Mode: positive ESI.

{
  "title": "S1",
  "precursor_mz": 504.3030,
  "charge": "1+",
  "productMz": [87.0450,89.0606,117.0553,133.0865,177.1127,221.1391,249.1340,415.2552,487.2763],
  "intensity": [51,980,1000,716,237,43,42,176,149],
  "ion": ["C4H7O2+","C4H9O2+","C5H9O3+","C6H13O3+","C8H17O4+","C10H21O5+","","","C21H43O12+ (NH3 lost)"]
}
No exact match. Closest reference: undecaethylene glycol, OCCOCCOCCOCCOCCOCCOCCOCCOCCOCCOCCO ([M+NH4]+ 520.3328), shifted by -16.0313 (-CH4). (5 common, 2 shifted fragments) Ion C21H46NO12+, neutral C21H42O12. Treat the relationship as a lead only. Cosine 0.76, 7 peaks. RT = 196 s

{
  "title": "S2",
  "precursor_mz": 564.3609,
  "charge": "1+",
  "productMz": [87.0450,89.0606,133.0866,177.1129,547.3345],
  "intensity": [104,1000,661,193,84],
  "ion": ["C4H7O2+","C4H9O2+","C6H13O3+","C8H17O4+","C24H51O13+ (NH3 lost)"]
}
[M+NH4]+ of dodecaethylene glycol (C24H50O13); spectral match. OCCOCCOCCOCCOCCOCCOCCOCCOCCOCCOCCOCCO. Compound class: Organooxygen compounds. RT = 196 s

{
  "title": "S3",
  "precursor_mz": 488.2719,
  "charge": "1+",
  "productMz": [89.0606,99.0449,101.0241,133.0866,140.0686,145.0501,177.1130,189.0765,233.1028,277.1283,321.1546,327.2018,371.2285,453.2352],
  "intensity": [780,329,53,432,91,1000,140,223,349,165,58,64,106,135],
  "ion": ["C4H9O2+","C5H7O2+","C4H5O3+","C6H13O3+","","C6H9O4+","C8H17O4+","C8H13O5+","C10H17O6+","","","C14H31O8+","C16H35O9+","C20H37O11+ (H2O + NH3 lost)"]
}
Ion C20H42NO12+, likely [M+NH4]+ of C20H38O12; structure open. RT = 197 s.
Candidates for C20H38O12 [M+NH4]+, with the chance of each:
- O=C(O)CCC(=O)OCCOCCOCCOCCOCCOCCOCCOCCO (in silico): 0.19
- something else: 0.81

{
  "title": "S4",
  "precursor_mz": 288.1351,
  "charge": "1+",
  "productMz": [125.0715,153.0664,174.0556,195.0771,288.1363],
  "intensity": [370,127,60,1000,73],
  "ion": ["C6H9N2O+","C7H9N2O2+","C10H8NO2+","C9H11N2O3+ (C6H7N lost)","precursor"]
}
Composition C15H18N3O3+; not identified further. RT = 198 s

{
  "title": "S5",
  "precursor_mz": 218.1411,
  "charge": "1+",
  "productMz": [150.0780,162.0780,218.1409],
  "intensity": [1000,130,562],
  "ion": ["C6H8N5+ (C5H8 lost)","C7H8N5+ (C4H8 lost)","precursor"]
}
Ion C11H16N5+, likely [M+H]+ of C11H15N5; structure open. RT = 199 s.
Candidates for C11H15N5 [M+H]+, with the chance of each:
- 7-methyl-N-(3-methylbut-2-enyl)purin-6-amine, CC(C)=CCNc1ncnc2ncn(C)c12: 0.26
- 9-methyl-N-(3-methylbut-2-enyl)purin-6-amine, CC(C)=CCNc1ncnc2c1ncn2C: 0.23
- something else: 0.51

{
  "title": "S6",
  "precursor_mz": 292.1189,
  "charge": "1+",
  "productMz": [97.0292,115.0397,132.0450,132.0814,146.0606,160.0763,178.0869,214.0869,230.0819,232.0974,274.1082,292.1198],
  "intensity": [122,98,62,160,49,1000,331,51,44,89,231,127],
  "ion": ["C5H5O2+","C5H7O3+","C8H6NO+","C9H10N+","C9H8NO+","C10H10NO+","C10H12NO2+","C13H12NO2+ (C2H6O3 lost)","C13H12NO3+ (C2H6O2 lost)","C13H14NO3+ (C2H4O2 lost)","C15H16NO4+ (H2O lost)","precursor"]
}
Composition C15H18NO5+; not identified further. RT = 199 s

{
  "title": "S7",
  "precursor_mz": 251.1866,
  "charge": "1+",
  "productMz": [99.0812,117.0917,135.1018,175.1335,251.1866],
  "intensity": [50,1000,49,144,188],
  "ion": ["C6H11O+","C6H13O2+","C6H15O3+","C9H19O3+ (C3H8O2 lost)","precursor"]
}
Ion C12H27O5+, likely [M+H]+ of C12H26O5; structure open. Class: Organooxygen compounds. RT = 200 s.
Candidates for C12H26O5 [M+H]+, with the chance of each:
- CC(O)COCC(C)OC(C)COCC(C)O: 0.29
- Tetrapropylene glycol, CC(O)COC(C)COC(C)COC(C)CO: 0.18
- CC(O)COC(C)COCC(C)OCC(C)O: 0.17
- 1-[2-[2-(2-hydroxypropoxy)propoxy]propoxy]propan-2-ol, CC(O)COCC(C)OCC(C)OCC(C)O: 0.09
- 3-[3-[3-(3-hydroxypropoxy)propoxy]propoxy]propan-1-ol, OCCCOCCCOCCCOCCCO: 0.09
- something else: 0.18

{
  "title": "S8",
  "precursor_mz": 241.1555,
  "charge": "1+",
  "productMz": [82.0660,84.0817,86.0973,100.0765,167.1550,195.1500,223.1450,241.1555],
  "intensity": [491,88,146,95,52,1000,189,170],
  "ion": ["C5H8N+","C5H10N+","C5H12N+","C5H10NO+","C10H19N2+ (C2H2O3 lost)","C11H19N2O+ (CH2O2 lost)","C12H19N2O2+ (H2O lost)","precursor"]
}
Composition C12H21N2O3+; not identified further. Class: Carboxylic acids and derivatives. RT = 201 s

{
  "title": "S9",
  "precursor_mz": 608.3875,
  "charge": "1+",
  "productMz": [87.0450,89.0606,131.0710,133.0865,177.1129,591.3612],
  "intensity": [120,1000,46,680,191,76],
  "ion": ["C4H7O2+","C4H9O2+","","C6H13O3+","C8H17O4+",""]
}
[M+NH4]+ of C26H54O14. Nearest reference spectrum HO-PEG13-OH, OCCOCCOCCOCCOCCOCCOCCOCCOCCOCCOCCOCCOCCO; the fit is partial, so an isomer is as likely. RT = 201 s

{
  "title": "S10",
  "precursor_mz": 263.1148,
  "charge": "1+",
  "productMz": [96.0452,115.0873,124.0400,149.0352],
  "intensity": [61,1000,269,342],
  "ion": ["C5H6NO+","C5H11N2O+","C6H6NO2+","C7H5N2O2+"]
}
Ion C12H15N4O3+, likely [M+H]+ of C12H14N4O3; structure open. RT = 201 s.
Candidates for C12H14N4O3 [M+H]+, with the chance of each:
- O=C(NC(=O)c1ccccn1)NC1CCCNC1=O (in silico): 0.11
- something else: 0.89

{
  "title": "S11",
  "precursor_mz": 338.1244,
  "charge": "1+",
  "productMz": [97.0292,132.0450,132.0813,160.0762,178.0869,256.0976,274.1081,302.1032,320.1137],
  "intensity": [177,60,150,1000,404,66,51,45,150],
  "ion": ["C5H5O2+","C8H6NO+","C9H10N+","C10H10NO+","C10H12NO2+","C15H14NO3+ (CH6O4 lost)","C15H16NO4+ (CH2O2 + H2O lost)","C16H16NO5+ (2 H2O lost)","C16H18NO6+ (H2O lost)"]
}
Ion C16H20NO7+, likely [M+H]+ of C16H19NO7; structure open. RT = 202 s

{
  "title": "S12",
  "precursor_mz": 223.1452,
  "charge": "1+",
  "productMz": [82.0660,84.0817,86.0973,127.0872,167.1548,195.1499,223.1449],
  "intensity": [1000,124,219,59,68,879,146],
  "ion": ["C5H8N+","C5H10N+","C5H12N+","C6H11N2O+ (C6H8O lost)","C10H19N2+ (C2O2 lost)","C11H19N2O+ (CO lost)","precursor"]
}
Composition C12H19N2O2+; not identified further. Class: Carboxylic acids and derivatives. Possibly an in-source product of S8. RT = 202 s

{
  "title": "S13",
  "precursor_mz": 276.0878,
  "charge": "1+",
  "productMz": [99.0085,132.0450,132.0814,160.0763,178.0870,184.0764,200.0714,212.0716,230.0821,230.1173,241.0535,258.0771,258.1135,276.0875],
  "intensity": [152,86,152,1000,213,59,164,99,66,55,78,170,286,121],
  "ion": ["C4H3O3+","C8H6NO+","C9H10N+","C10H10NO+","C10H12NO2+ (C4H2O3 lost)","C12H10NO+ (C2H4O4 lost)","C12H10NO2+ (C2H4O3 lost)","C13H10NO2+ (CH2O2 + H2O lost)","C13H12NO3+ (CH2O2 lost)","","","C14H12NO4+ (H2O lost)","","precursor"]
}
Ion C14H14NO5+, likely [M+H]+ of C14H13NO5; structure open. RT = 205 s

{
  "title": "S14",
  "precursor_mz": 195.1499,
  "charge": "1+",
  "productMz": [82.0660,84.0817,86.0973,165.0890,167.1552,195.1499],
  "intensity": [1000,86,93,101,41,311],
  "ion": ["C5H8N+","C5H10N+","C5H12N+","","C10H19N2+ (CO lost)","precursor"]
}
Composition C11H19N2O+; not identified further. Possibly an in-source product of S12. RT = 205 s

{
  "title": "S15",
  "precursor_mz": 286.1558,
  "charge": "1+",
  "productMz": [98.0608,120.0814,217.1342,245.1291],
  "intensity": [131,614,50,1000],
  "ion": ["C5H8NO+","C8H10N+","C13H17N2O+ (C3H3NO lost)","C14H17N2O2+ (C2H3N lost)"]
}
Ion formula probably C16H20N3O2+. RT = 207 s

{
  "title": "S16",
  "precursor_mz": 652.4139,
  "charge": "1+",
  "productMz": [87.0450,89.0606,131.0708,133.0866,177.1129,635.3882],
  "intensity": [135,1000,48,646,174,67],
  "ion": ["C4H7O2+","C4H9O2+","C6H11O3+","C6H13O3+","C8H17O4+","C28H59O15+ (NH3 lost)"]
}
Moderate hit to HO-PEG14-OH, OCCOCCOCCOCCOCCOCCOCCOCCOCCOCCOCCOCCOCCOCCO; C28H58O15 as [M+NH4]+. The formula is firmer than the structure. RT = 208 s

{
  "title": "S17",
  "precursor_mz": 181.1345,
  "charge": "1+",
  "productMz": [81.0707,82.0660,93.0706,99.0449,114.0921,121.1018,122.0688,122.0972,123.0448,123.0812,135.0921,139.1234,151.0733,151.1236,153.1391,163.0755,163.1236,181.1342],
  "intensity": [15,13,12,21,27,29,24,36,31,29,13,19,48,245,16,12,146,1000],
  "ion": ["C6H9+","C5H8N+ (C5H9NO lost)","C7H9+ (C3H8N2O lost)","","C6H12NO+ (C4H5N lost)","C9H13+ (CH4N2O lost)","","C8H12N+ (C2H5NO lost)","","C8H11O+ (C2H6N2 lost)","C8H11N2+ (C2H6O lost)","C8H15N2+ (C2H2O lost)","","C9H15N2+ (CH2O lost)","C9H17N2+ (CO lost)","","C10H15N2+ (H2O lost)","precursor"]
}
Composition C10H17N2O+; not identified further. RT = 209 s

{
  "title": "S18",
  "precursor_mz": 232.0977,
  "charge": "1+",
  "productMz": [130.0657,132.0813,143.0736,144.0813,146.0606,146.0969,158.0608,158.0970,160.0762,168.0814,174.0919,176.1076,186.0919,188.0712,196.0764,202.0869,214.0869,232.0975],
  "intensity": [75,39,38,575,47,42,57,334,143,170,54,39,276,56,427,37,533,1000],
  "ion": ["C9H8N+","C9H10N+","","C10H10N+ (C3H4O3 lost)","C9H8NO+ (C4H6O2 lost)","","","C11H12N+ (C2H2O3 lost)","C10H10NO+ (C3H4O2 lost)","C12H10N+ (CH2O2 + H2O lost)","","","C12H12NO+ (CH2O2 lost)","C11H10NO2+ (C2H4O lost)","C13H10NO+ (2 H2O lost)","","C13H12NO2+ (H2O lost)","precursor"]
}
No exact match. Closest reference: Indolelactic acid, O=C(O)C(O)Cc1c[nH]c2ccccc12 ([M+H]+ 206.0812), shifted by +26.0157 (+C2H2). (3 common, 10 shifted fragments) Ion C13H14NO3+, neutral C13H13NO3. The scaffold is a hypothesis. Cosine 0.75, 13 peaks. RT = 209 s

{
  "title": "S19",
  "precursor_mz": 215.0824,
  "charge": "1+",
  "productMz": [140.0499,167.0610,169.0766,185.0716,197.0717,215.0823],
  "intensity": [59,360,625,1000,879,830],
  "ion": ["C10H6N+ (C2H5NO2 lost)","C11H7N2+ (CH4O2 lost)","C11H9N2+ (CH2O2 lost)","C11H9N2O+ (CH2O lost)","C12H9N2O+ (H2O lost)","precursor"]
}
Ion C12H11N2O2+, likely [M+H]+ of C12H10N2O2; structure open. RT = 210 s

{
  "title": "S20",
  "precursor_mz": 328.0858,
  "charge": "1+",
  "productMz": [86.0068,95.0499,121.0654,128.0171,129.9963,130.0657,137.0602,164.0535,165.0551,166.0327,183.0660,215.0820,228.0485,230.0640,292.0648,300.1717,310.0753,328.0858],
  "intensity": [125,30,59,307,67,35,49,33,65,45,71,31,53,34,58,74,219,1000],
  "ion": ["C3H4NS+","C6H7O+","C8H9O+","C5H6NOS+","C4H4NO2S+","C9H8N+","C8H9O2+","C9H10NS+","C9H9O3+","C8H8NOS+","C9H11O4+","","C13H10NOS+","C13H12NOS+ (CH6O5 lost)","C14H14NO4S+ (2 H2O lost)","","C14H16NO5S+ (H2O lost)","precursor"]
}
Ion C14H18NO6S+, likely [M+H]+ of C14H17NO6S; structure open. RT = 210 s

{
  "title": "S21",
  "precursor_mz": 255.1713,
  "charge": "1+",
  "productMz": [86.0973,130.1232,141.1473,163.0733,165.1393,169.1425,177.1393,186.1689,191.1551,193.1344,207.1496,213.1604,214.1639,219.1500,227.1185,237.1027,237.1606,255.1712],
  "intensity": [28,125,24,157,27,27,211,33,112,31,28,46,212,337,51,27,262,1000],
  "ion": ["C5H12N+","C7H16NO+","","","C10H17N2+ (C3H6O3 lost)","","C11H17N2+ (C2H6O3 lost)","","C12H19N2+ (CH2O2 + H2O lost)","C11H17N2O+ (C2H6O2 lost)","C12H19N2O+ (CH4O2 lost)","C11H21N2O2+ (C2H2O lost)","","C13H19N2O+ (2 H2O lost)","","","C13H21N2O2+ (H2O lost)","precursor"]
}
Ion C13H23N2O3+, likely [M+H]+ of C13H22N2O3; structure open. Class: Diazines. RT = 212 s

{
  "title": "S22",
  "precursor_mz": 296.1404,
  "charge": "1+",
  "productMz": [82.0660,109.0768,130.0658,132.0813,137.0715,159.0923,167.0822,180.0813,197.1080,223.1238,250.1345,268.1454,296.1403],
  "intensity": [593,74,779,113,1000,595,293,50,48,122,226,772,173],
  "ion": ["C5H8N+","C6H9N2+","C9H8N+","C9H10N+","C7H9N2O+","C10H11N2+","C8H11N2O2+","C13H10N+","C13H13N2+ (C4H5NO2 lost)","C15H15N2+ (C2H3NO2 lost)","C16H16N3+ (CH2O2 lost)","C16H18N3O+ (CO lost)","precursor"]
}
Composition C17H18N3O2+; not identified further. RT = 213 s

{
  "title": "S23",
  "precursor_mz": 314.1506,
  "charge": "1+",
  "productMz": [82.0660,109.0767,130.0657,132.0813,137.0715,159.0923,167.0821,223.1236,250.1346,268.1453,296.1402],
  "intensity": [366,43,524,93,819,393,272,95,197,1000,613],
  "ion": ["C5H8N+","C6H9N2+","C9H8N+","C9H10N+","C7H9N2O+","C10H11N2+","C8H11N2O2+","C15H15N2+ (C2H5NO3 lost)","C16H16N3+ (CH2O2 + H2O lost)","C16H18N3O+ (CH2O2 lost)","C17H18N3O2+ (H2O lost)"]
}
Ion C17H20N3O3+, likely [M+H]+ of C17H19N3O3; structure open. RT = 213 s

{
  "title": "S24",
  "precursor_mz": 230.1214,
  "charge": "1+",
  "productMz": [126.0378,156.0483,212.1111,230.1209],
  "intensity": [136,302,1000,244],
  "ion": ["C6H8NS+","C7H10NOS+ (C4H10O lost)","C11H18NOS+ (H2O lost)","precursor"]
}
Composition C11H20NO2S+; not identified further. RT = 213 s

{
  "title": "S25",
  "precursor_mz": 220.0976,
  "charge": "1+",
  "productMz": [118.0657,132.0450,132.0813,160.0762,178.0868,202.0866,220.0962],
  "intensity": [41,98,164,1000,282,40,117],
  "ion": ["C8H8N+","C8H6NO+ (C4H8O2 lost)","C9H10N+ (C3H4O3 lost)","C10H10NO+ (C2H4O2 lost)","C10H12NO2+ (C2H2O lost)","C12H12NO2+ (H2O lost)","precursor"]
}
Composition C12H14NO3+; not identified further. RT = 214 s

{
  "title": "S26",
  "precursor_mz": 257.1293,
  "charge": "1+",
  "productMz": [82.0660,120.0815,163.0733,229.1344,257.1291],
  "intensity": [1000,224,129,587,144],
  "ion": ["C5H8N+","C8H10N+","","C14H17N2O+ (CO lost)","precursor"]
}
Composition C15H17N2O2+; not identified further. Class: Carboxylic acids and derivatives. RT = 216 s

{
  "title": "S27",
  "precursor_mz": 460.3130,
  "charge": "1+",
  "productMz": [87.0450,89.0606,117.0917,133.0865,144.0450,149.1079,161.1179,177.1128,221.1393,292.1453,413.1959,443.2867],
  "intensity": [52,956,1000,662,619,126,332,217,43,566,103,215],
  "ion": ["C4H7O2+","C4H9O2+","C6H13O2+","C6H13O3+","","","C8H17O3+","C8H17O4+","C10H21O5+","","","C20H43O10+ (NH3 lost)"]
}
Composition C20H46NO10+; not identified further. Class: Organooxygen compounds. RT = 216 s

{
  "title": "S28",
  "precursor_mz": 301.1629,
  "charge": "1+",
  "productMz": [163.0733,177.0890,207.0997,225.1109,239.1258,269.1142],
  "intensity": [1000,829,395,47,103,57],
  "ion": ["C6H7N6+","","C8H11N6O+ (C3H10O3 lost)","C8H13N6O2+ (C3H8O2 lost)","C9H15N6O2+ (C2H6O2 lost)",""]
}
Ion C11H21N6O4+, likely [M+H]+ of C11H20N6O4; structure open. RT = 217 s.
Candidates, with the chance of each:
- COCNc1nc(N(CO)COC)nc(N(CO)COC)n1 as [M+H-H2O]+: 0.18
- COCNc1nc(NC(C)=O)nc(N(COC)COC)n1 as [M+H]+: 0.07
- COCN(CO)c1nc(NCO)nc(N(COC)COC)n1 as [M+H-H2O]+: 0.06
- COCNc1nc(N(C)COC)nc(N(C=O)COC)n1 as [M+H]+: 0.04
- something else: 0.65

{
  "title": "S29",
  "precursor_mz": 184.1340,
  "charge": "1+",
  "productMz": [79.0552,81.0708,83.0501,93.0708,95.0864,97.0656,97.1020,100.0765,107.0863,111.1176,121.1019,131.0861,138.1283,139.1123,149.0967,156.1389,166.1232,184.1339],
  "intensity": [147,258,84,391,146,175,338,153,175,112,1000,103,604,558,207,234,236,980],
  "ion": ["C6H7+","C6H9+","C5H7O+","C7H9+ (C3H9NO2 lost)","C7H11+ (C3H7NO2 lost)","C6H9O+ (C4H9NO lost)","C7H13+ (C3H5NO2 lost)","","C8H11+ (C2H7NO2 lost)","C8H15+ (C2H3NO2 lost)","C9H13+ (CH5NO2 lost)","C10H11+ (2 H2O + NH3 lost)","C9H16N+ (CH2O2 lost)","C9H15O+ (CH3NO lost)","C10H13O+ (H2O + NH3 lost)","C9H18NO+ (CO lost)","C10H16NO+ (H2O lost)","precursor"]
}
Level 3: related to the [M+H-H2O]+ ion of Sebacic acid, O=C(O)CCCCCCCCC(=O)O, with +HN -O (-0.9840 Da). (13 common, 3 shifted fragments) That gives C10H18NO2+. Treat the relationship as a lead only. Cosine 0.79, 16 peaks. RT = 218 s

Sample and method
The study covers: Epicoccum, Bacillus
MS platform: Q Exactive
Preparation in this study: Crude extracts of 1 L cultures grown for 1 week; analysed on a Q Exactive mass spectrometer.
Material: crude extract of culture
Setting: light
Time: 1 week
Dataset: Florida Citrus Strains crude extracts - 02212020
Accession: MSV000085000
